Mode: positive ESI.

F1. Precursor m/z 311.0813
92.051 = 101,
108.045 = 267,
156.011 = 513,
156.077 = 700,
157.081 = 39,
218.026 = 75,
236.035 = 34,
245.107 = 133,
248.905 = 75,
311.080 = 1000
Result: Level 2: Sulfadimethoxine | C12H14N4O4S | [M+H]+ | COc1cc(NS(=O)(=O)c2ccc(N)cc2)nc(OC)n1. Belongs to Benzene and substituted derivatives. Retention 3.6 min.
Fragment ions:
- m/z 108.045 C6H6NO+
- m/z 156.011 C6H6NO2S+ (*S(=O)(=O)c1ccc(N)cc1)
- m/z 156.077 C6H10N3O2+ (*Nc1cc(OC)nc(OC)n1)
- m/z 245.107 C12H13N4O2+ loss of H2O2S
- m/z 311.080 precursor

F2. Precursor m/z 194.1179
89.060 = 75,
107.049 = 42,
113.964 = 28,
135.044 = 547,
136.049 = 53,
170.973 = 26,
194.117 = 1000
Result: The ion is C11H16NO2+. Retention 3.6 min.
Fragment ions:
- m/z 107.049 C7H7O+ loss of C4H9NO
- m/z 135.044 C8H7O2+ loss of C3H9N
- m/z 194.117 precursor

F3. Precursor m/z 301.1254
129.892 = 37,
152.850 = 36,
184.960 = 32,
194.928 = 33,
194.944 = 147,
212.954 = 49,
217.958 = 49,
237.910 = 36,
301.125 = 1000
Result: No confident match or formula. Retention 3.6 min.

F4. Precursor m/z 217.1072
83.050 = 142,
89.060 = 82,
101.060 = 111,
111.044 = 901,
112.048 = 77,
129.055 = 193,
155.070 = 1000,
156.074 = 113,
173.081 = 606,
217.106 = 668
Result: The ion is C10H17O5+. Retention 3.7 min.
Fragment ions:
- m/z 83.050 C5H7O+
- m/z 89.060 C4H9O2+
- m/z 101.060 C5H9O2+
- m/z 111.044 C6H7O2+
- m/z 129.055 C6H9O3+ loss of C4H8O2
- m/z 155.070 C8H11O3+ loss of C2H6O2
- m/z 173.081 C8H13O4+ loss of C2H4O
- m/z 217.106 precursor

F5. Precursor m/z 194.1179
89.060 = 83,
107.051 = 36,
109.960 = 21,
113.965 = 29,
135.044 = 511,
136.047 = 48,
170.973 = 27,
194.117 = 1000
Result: The ion is C11H16NO2+. Retention 3.7 min.
Fragment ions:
- m/z 107.051 C7H7O+ loss of C4H9NO
- m/z 135.044 C8H7O2+ loss of C3H9N
- m/z 194.117 precursor

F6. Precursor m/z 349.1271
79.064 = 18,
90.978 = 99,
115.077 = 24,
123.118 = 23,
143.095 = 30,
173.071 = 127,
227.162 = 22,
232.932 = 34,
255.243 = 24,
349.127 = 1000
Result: Not annotated. Retention 3.7 min.

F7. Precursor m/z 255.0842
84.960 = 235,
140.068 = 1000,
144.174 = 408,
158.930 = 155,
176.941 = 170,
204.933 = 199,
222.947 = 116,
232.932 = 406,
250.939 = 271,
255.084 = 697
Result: Unknown. Retention 3.7 min.

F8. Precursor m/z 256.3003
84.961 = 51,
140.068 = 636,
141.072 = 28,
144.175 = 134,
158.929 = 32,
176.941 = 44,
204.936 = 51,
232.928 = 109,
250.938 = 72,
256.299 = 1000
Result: No confident match or formula. Retention 3.7 min.

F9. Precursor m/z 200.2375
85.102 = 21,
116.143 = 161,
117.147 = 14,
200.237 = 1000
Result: The ion is C13H30N+. Likely class: Organonitrogen compounds. Retention 3.7 min.
Fragment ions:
- m/z 85.102 C6H13+
- m/z 116.143 C7H18N+ loss of C6H12
- m/z 200.237 precursor

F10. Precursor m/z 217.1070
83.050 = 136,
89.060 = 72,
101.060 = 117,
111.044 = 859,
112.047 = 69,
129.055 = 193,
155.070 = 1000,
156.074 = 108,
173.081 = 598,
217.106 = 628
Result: The ion is C10H17O5+. Retention 3.8 min.
Fragment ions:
- m/z 83.050 C5H7O+
- m/z 89.060 C4H9O2+
- m/z 101.060 C5H9O2+
- m/z 111.044 C6H7O2+
- m/z 129.055 C6H9O3+ loss of C4H8O2
- m/z 155.070 C8H11O3+ loss of C2H6O2
- m/z 173.081 C8H13O4+ loss of C2H4O
- m/z 217.106 precursor

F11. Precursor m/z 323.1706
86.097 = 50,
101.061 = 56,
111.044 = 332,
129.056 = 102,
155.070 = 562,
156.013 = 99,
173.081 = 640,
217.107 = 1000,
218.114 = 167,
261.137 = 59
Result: The ion is C14H27O8+. Likely class: Fatty Acyls. Retention 3.8 min.
Fragment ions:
- m/z 101.061 C5H9O2+
- m/z 111.044 C6H7O2+
- m/z 129.056 C6H9O3+
- m/z 155.070 C8H11O3+
- m/z 173.081 C8H13O4+
- m/z 217.107 C10H17O5+
- m/z 261.137 C12H21O6+ loss of C2H6O2

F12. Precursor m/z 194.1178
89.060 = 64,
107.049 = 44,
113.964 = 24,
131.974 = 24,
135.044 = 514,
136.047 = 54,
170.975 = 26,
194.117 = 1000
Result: The ion is C11H16NO2+. Retention 3.8 min.
Fragment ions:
- m/z 107.049 C7H7O+ loss of C4H9NO
- m/z 135.044 C8H7O2+ loss of C3H9N
- m/z 194.117 precursor

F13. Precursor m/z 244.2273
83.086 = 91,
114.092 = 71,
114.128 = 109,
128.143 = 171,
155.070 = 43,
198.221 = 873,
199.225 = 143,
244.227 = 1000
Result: C14H30NO2+; most likely C14H29NO2 as [M+H]+. No structure assigned. Likely class: Carboxylic acids and derivatives. Retention 3.8 min.
Fragment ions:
- m/z 83.086 C6H11+
- m/z 114.092 C6H12NO+
- m/z 114.128 C7H16N+
- m/z 128.143 C8H18N+
- m/z 198.221 C13H28N+ loss of CH2O2
- m/z 244.227 precursor

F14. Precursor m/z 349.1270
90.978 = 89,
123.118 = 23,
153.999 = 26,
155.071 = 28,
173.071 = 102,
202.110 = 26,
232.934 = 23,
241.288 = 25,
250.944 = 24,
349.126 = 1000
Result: Not annotated. Retention 3.8 min.

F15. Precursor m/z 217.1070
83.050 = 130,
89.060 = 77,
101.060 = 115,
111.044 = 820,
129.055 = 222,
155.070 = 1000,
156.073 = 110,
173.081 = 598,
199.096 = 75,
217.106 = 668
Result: The ion is C10H17O5+. Retention 3.8 min.
Fragment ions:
- m/z 83.050 C5H7O+
- m/z 89.060 C4H9O2+
- m/z 101.060 C5H9O2+
- m/z 111.044 C6H7O2+
- m/z 129.055 C6H9O3+ loss of C4H8O2
- m/z 155.070 C8H11O3+ loss of C2H6O2
- m/z 173.081 C8H13O4+ loss of C2H4O
- m/z 199.096 C10H15O4+ loss of H2O
- m/z 217.106 precursor

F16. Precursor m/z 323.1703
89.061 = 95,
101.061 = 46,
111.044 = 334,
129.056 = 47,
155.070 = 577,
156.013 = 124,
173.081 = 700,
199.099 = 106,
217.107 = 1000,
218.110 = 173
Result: The ion is C14H27O8+. Likely class: Fatty Acyls. Retention 3.9 min.
Fragment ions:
- m/z 89.061 C4H9O2+
- m/z 101.061 C5H9O2+
- m/z 111.044 C6H7O2+
- m/z 129.056 C6H9O3+
- m/z 155.070 C8H11O3+
- m/z 173.081 C8H13O4+
- m/z 217.107 C10H17O5+

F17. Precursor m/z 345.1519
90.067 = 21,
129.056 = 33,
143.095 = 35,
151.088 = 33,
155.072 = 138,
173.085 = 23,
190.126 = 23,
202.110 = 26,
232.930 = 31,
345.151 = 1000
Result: Unassigned. Retention 3.9 min.

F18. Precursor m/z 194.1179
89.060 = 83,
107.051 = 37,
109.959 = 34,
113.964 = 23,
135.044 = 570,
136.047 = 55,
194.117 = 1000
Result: The ion is C11H16NO2+. Retention 3.9 min.
Fragment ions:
- m/z 107.051 C7H7O+ loss of C4H9NO
- m/z 135.044 C8H7O2+ loss of C3H9N
- m/z 194.117 precursor

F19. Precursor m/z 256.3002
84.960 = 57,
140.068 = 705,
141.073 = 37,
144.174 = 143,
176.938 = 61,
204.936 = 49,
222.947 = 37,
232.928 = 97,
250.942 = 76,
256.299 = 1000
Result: No confident match or formula. Retention 3.9 min.

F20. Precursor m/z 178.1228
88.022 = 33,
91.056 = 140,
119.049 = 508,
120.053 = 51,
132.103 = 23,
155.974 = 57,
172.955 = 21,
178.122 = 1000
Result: The ion is C11H16NO+. Retention 3.9 min.
Fragment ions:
- m/z 91.056 C7H7+ loss of C4H9NO
- m/z 119.049 C8H7O+ loss of C3H9N
- m/z 178.122 precursor

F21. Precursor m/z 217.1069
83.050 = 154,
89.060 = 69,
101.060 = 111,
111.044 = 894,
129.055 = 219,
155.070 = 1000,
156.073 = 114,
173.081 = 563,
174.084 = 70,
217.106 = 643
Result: The ion is C10H17O5+. Retention 3.9 min.
Fragment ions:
- m/z 83.050 C5H7O+
- m/z 89.060 C4H9O2+
- m/z 101.060 C5H9O2+
- m/z 111.044 C6H7O2+
- m/z 129.055 C6H9O3+ loss of C4H8O2
- m/z 155.070 C8H11O3+ loss of C2H6O2
- m/z 173.081 C8H13O4+ loss of C2H4O
- m/z 217.106 precursor

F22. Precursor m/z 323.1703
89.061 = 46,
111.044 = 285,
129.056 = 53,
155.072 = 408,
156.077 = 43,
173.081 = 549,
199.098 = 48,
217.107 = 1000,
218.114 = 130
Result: The ion is C14H27O8+. Likely class: Fatty Acyls. Retention 4.0 min.
Fragment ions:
- m/z 89.061 C4H9O2+
- m/z 111.044 C6H7O2+
- m/z 129.056 C6H9O3+
- m/z 155.072 C8H11O3+
- m/z 173.081 C8H13O4+
- m/z 217.107 C10H17O5+

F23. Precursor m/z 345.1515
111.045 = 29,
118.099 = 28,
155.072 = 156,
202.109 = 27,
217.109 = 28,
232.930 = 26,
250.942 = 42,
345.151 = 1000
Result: Unassigned. Retention 4.0 min.

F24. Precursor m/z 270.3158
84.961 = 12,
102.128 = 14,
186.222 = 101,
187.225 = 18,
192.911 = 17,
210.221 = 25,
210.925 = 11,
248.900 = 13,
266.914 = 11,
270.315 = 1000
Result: The ion is C18H40N+. Likely class: Organonitrogen compounds. Retention 4.0 min.
Fragment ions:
- m/z 102.128 C6H16N+
- m/z 186.222 C12H28N+ loss of C6H12
- m/z 270.315 precursor

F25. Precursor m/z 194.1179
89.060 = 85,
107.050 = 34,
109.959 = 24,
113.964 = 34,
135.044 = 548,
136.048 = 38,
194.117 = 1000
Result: The ion is C11H16NO2+. Retention 4.0 min.
Fragment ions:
- m/z 107.050 C7H7O+ loss of C4H9NO
- m/z 135.044 C8H7O2+ loss of C3H9N
- m/z 194.117 precursor

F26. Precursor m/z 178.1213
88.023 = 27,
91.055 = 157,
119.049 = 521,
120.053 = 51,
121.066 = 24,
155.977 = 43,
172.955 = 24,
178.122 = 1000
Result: The ion is C11H16NO+. Retention 4.0 min.
Fragment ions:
- m/z 91.055 C7H7+ loss of C4H9NO
- m/z 119.049 C8H7O+ loss of C3H9N
- m/z 121.066 C8H9O+ loss of C3H7N
- m/z 178.122 precursor

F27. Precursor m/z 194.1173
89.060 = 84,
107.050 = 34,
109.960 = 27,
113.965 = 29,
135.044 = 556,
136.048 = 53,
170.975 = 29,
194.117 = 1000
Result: The ion is C11H16NO2+. Retention 4.1 min.
Fragment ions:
- m/z 107.050 C7H7O+ loss of C4H9NO
- m/z 135.044 C8H7O2+ loss of C3H9N
- m/z 194.117 precursor

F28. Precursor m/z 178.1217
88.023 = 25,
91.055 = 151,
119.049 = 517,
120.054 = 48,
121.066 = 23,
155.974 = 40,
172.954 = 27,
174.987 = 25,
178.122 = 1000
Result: The ion is C11H16NO+. Retention 4.2 min.
Fragment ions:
- m/z 91.055 C7H7+ loss of C4H9NO
- m/z 119.049 C8H7O+ loss of C3H9N
- m/z 121.066 C8H9O+ loss of C3H7N
- m/z 178.122 precursor

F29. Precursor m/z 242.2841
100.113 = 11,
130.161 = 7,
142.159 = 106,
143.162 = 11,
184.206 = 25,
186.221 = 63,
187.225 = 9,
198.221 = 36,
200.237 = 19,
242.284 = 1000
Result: C16H36N, [M]+: Tetrabutylammonium or an isomer (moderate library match). CCCC[N+](CCCC)(CCCC)CCCC. Class: Organic nitrogen compounds / Organonitrogen compounds. Retention 4.2 min.
Fragment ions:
- m/z 100.113 C6H14N+
- m/z 130.161 C8H20N+
- m/z 142.159 C9H20N+
- m/z 184.206 C12H26N+ loss of C4H10
- m/z 186.221 C12H28N+ loss of C4H8
- m/z 242.284 precursor

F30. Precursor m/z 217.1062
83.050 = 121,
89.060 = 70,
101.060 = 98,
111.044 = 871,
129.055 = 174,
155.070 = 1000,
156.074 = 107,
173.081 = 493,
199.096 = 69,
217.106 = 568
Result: The ion is C10H17O5+. May be an in-source fragment. Retention 4.2 min.
Fragment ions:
- m/z 83.050 C5H7O+
- m/z 89.060 C4H9O2+
- m/z 101.060 C5H9O2+
- m/z 111.044 C6H7O2+
- m/z 129.055 C6H9O3+ loss of C4H8O2
- m/z 155.070 C8H11O3+ loss of C2H6O2
- m/z 173.081 C8H13O4+ loss of C2H4O
- m/z 199.096 C10H15O4+ loss of H2O
- m/z 217.106 precursor

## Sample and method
Species: Homo sapiens
MS platform: Q Exactive
Study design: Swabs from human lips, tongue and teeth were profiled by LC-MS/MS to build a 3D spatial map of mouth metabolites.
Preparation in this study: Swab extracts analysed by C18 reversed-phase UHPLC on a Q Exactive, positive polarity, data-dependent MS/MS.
Method: C18 RP-UHPLC, Q Exactive, positive mode
Material: mouth swab
Project: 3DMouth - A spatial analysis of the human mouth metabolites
